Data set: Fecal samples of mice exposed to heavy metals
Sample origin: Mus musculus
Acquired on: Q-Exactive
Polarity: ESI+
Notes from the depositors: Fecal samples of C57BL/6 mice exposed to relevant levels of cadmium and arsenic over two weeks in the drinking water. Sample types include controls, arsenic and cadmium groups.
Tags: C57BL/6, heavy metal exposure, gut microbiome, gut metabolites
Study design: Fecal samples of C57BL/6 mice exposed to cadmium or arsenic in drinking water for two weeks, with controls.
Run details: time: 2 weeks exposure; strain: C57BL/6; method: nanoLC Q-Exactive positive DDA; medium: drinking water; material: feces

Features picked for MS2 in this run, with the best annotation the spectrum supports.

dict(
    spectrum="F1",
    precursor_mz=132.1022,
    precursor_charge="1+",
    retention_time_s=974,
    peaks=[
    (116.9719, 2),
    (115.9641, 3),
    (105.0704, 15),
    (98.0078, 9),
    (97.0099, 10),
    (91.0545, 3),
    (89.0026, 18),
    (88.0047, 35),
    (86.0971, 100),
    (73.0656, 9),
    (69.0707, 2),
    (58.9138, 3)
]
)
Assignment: C6H14NO2+; most likely C6H13NO2 as [M+H]+. No structure assigned.
Structure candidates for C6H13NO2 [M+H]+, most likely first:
Leucine, CC(C)CC(N)C(=O)O 13%
Isoleucine, CCC(C)C(N)C(=O)O 6%
Norleucine, CCCCC(N)C(=O)O 4%
not listed 77%

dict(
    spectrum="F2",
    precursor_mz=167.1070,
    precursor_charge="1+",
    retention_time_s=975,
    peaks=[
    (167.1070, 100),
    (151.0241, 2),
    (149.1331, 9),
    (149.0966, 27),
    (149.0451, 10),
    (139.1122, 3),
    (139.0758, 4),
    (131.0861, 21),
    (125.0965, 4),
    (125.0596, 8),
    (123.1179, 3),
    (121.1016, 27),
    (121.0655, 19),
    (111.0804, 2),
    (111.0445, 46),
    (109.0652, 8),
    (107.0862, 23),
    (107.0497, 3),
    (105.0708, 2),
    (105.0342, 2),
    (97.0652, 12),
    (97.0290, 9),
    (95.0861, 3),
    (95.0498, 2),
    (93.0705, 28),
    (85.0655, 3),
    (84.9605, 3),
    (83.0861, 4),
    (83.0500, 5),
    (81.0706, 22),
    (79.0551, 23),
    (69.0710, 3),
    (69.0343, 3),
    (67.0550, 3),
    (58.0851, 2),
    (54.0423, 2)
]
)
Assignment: Ion formula C10H15O2+; adduct and structure open.

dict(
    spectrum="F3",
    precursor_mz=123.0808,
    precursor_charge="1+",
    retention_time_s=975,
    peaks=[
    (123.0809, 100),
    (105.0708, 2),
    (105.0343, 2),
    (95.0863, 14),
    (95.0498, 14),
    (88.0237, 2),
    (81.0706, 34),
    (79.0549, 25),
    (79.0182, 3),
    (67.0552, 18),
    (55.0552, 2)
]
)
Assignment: Ion formula C8H11O+; adduct and structure open.

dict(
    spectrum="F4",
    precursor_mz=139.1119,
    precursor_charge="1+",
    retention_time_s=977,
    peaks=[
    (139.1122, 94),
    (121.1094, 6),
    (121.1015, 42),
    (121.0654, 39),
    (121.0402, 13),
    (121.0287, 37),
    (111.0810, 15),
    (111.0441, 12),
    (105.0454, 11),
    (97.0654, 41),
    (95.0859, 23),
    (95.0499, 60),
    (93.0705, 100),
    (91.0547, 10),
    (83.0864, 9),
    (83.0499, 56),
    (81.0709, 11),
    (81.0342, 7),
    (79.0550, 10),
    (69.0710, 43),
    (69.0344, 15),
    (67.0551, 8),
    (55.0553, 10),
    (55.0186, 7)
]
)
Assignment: Ion formula C9H15O+; adduct and structure open.

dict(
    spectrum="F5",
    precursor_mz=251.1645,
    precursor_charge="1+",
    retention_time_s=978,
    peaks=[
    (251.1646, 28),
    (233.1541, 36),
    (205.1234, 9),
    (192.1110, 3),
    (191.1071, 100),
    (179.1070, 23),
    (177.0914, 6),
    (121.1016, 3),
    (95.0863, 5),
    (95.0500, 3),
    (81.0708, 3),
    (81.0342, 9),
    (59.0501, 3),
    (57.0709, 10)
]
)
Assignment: Ion formula C15H23O3+; adduct and structure open.

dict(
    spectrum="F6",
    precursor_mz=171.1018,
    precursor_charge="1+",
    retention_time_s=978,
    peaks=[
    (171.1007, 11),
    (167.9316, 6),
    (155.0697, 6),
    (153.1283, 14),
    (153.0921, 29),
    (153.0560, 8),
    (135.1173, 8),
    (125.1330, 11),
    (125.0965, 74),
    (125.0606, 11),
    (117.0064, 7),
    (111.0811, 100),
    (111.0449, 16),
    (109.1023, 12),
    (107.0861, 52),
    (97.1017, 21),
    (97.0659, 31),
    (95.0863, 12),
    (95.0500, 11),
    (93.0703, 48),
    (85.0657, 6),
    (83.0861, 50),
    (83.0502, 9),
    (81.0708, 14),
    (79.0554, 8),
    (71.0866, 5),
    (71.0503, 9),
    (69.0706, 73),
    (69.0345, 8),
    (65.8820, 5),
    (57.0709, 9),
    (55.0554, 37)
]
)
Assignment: C9H15O3+; most likely C9H14O3 as [M+H]+. No structure assigned.
Structure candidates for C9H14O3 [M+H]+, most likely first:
4-hydroxybut-2-enyl 2-methylbut-2-enoate, CC=C(C)C(=O)OCC=CCO 18%
[(Z)-hex-2-enyl] 2-oxopropanoate, CCCC=CCOC(=O)C(C)=O 4%
not listed 78%

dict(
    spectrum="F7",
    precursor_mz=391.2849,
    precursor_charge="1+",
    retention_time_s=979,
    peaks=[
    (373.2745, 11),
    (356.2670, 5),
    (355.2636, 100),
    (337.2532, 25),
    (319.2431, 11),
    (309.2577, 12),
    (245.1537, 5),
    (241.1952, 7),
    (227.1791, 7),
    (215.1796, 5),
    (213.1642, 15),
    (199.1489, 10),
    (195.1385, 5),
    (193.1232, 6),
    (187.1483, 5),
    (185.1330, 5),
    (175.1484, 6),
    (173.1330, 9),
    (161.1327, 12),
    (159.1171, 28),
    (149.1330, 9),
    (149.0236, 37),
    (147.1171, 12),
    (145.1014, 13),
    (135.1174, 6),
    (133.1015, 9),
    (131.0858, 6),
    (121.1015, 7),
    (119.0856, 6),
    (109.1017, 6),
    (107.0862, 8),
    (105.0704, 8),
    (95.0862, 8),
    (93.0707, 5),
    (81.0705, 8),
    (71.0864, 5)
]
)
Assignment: Ion formula C24H39O4+; adduct and structure open. Likely class: Steroids and steroid derivatives. Possibly formed in the source.

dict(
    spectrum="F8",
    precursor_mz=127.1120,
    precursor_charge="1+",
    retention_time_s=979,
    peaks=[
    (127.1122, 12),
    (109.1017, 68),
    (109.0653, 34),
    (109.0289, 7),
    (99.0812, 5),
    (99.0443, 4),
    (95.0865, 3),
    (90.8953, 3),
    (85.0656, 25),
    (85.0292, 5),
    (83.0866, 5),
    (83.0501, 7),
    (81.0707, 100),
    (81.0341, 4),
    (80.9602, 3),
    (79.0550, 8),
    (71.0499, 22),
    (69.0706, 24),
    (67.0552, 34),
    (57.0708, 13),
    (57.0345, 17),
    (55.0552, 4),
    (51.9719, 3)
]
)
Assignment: C8H15O+; most likely C8H14O as [M+H]+. No structure assigned.

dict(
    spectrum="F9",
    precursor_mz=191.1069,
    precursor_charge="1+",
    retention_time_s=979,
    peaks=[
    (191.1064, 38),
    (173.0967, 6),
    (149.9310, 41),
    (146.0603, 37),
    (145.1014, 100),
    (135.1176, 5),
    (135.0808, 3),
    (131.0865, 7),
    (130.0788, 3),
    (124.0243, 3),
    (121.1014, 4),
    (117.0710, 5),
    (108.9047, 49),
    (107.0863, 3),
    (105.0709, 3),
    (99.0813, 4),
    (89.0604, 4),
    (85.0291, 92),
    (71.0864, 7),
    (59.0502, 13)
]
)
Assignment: Ion formula C12H15O2+; adduct and structure open.

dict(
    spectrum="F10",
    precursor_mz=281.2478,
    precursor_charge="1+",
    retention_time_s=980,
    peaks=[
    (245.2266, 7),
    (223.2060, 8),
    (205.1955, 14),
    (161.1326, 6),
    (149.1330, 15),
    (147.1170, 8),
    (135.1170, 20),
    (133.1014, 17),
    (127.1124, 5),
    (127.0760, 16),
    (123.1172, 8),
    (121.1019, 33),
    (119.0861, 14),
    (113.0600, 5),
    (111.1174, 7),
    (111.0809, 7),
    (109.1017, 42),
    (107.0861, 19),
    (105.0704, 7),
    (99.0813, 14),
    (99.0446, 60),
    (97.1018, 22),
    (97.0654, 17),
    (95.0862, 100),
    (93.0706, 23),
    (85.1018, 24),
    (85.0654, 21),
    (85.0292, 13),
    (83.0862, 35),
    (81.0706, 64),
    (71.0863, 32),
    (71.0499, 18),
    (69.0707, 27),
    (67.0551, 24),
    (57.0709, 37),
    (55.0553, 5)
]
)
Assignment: Ion formula C18H33O2+; adduct and structure open.

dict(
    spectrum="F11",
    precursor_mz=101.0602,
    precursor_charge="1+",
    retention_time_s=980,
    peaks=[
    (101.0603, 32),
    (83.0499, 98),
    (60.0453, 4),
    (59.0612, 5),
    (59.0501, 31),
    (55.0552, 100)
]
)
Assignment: C5H9O2+; most likely C5H8O2 as [M+H]+. No structure assigned.
Structure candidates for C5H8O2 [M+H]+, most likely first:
Gamma-Valerolactone, CC1CCC(=O)O1 27%
4-ethyloxetan-2-one, CCC1CC(=O)O1 4%
5-valerolactone, O=C1CCCCO1 4%
pent-2-enoic acid, CCC=CC(=O)O 4%
not listed 61%

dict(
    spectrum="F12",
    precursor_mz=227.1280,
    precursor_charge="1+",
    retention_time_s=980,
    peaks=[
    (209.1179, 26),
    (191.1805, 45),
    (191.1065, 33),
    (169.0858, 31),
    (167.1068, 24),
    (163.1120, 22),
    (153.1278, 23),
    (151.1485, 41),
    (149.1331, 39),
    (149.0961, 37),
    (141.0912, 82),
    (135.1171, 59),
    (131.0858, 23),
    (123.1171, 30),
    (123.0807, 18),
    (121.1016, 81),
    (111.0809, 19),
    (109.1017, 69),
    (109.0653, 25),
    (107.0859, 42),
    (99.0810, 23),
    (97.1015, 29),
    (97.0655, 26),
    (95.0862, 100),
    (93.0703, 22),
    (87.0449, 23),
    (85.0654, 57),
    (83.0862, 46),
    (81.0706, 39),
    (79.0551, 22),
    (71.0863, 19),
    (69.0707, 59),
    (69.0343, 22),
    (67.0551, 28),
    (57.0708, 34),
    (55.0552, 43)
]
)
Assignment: C12H19O4+; most likely C12H18O4 as [M+H]+. No structure assigned.

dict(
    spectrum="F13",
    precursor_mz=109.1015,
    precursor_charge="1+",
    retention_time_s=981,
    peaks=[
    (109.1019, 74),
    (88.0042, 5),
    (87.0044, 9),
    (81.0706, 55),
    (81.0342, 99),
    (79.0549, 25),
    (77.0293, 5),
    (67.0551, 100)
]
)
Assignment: Ion formula C8H13+; adduct and structure open.

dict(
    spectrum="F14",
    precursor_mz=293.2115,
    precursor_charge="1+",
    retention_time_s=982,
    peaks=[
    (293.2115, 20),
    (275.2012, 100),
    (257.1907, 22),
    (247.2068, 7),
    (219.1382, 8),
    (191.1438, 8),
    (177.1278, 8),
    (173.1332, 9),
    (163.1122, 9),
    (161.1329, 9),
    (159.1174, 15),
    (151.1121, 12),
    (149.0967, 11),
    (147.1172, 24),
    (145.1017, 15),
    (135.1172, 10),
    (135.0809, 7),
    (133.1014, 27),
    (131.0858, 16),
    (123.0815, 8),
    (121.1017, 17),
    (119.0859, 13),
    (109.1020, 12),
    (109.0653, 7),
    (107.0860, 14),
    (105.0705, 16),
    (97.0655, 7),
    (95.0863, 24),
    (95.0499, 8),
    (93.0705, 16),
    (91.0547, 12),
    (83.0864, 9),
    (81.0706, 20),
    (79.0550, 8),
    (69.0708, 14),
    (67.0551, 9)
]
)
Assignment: C18H29O3+; most likely C18H28O3 as [M+H]+. No structure assigned.
Structure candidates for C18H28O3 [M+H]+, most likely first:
10-OPDA, CCC=CCC1C=CC(=O)C1CCCCCCCC(=O)O 7%
8-[3-oxo-2-[(E)-pent-2-enyl]cyclopenten-1-yl]octanoic acid, CCC=CCC1=C(CCCCCCCC(=O)O)CCC1=O 7%
not listed 86%

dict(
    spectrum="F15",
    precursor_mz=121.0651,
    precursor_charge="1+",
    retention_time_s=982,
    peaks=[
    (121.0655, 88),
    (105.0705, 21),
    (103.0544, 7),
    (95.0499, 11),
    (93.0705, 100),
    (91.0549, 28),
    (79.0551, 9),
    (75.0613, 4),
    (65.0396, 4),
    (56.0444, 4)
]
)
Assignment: Ion formula C8H9O+; adduct and structure open. Likely class: Benzene and substituted derivatives.

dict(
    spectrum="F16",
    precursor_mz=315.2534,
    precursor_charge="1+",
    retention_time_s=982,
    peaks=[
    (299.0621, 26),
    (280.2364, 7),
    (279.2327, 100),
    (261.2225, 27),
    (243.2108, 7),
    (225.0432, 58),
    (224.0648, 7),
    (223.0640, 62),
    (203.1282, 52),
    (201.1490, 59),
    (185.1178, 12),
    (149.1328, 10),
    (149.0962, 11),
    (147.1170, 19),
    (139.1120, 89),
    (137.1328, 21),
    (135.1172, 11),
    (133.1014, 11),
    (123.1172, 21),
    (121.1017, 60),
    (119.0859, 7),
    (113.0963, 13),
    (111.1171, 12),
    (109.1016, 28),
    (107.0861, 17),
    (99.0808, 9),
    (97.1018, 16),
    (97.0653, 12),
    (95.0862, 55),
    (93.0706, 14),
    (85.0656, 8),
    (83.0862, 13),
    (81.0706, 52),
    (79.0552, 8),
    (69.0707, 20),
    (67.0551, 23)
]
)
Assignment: C18H35O4+; most likely C18H34O4 as [M+H]+. No structure assigned.

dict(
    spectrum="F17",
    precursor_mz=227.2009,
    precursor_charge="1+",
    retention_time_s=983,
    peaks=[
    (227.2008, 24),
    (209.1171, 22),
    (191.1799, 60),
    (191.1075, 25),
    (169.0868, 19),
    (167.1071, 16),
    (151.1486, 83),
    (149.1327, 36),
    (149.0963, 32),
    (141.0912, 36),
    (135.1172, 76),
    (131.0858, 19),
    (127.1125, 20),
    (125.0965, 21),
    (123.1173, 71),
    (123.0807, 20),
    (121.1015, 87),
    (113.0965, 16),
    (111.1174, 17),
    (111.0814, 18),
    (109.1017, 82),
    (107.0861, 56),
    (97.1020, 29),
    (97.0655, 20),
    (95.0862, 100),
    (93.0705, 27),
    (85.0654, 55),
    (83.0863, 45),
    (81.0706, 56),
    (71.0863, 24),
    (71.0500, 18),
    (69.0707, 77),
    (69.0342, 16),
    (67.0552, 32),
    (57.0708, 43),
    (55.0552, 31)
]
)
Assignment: C14H27O2+; most likely C14H26O2 as [M+H]+. No structure assigned.

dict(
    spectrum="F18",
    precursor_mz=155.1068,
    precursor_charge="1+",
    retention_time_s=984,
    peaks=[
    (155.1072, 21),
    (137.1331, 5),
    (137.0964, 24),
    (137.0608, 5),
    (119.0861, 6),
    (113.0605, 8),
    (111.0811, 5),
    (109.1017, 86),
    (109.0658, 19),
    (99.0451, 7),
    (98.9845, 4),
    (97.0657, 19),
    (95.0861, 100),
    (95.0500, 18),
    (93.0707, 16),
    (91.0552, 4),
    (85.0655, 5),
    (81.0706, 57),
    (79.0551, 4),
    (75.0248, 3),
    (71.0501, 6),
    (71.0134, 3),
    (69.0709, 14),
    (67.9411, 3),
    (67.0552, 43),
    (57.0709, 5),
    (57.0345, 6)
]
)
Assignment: Ion formula C9H15O2+; adduct and structure open.
